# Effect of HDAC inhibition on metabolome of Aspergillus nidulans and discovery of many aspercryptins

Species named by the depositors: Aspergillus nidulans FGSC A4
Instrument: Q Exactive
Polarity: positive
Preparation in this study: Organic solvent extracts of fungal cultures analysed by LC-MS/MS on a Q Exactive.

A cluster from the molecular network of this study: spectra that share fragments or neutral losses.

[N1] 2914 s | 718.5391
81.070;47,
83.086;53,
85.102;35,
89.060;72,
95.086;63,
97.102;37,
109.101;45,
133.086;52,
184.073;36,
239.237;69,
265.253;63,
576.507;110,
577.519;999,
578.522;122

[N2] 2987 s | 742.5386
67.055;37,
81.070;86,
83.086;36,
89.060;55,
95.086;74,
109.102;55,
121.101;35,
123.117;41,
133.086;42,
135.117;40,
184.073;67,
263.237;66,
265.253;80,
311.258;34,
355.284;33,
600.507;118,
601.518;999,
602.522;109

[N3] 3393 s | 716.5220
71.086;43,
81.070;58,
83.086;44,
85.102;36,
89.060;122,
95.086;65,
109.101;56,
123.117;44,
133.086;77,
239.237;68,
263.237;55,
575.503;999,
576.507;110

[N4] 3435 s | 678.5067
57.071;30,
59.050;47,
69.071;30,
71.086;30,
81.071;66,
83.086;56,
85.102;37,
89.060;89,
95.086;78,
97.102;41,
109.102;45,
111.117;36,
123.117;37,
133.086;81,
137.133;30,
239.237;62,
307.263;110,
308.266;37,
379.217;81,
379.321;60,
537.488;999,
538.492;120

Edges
N2 = N1 +C2 (23.999)
N1 = N3 +H2 (2.017)
N1 = N4 +C3H4 (40.032)

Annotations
N1: PE 34:1, C39H76NO8P, [M+H]+; phosphatidylethanolamine by its class-specific fragments.
N2: The ion is C41H77NO8P+. Likely class: Glycerophospholipids.
N3: Fragments are those of a phosphatidylethanolamine. Mass fits PE 34:2, C39H74NO8P, as [M+H]+. Sum composition; the individual chains are not resolved.
N4: PE 31:0, C36H72NO8P, [M+H]+; phosphatidylethanolamine by its class-specific fragments.
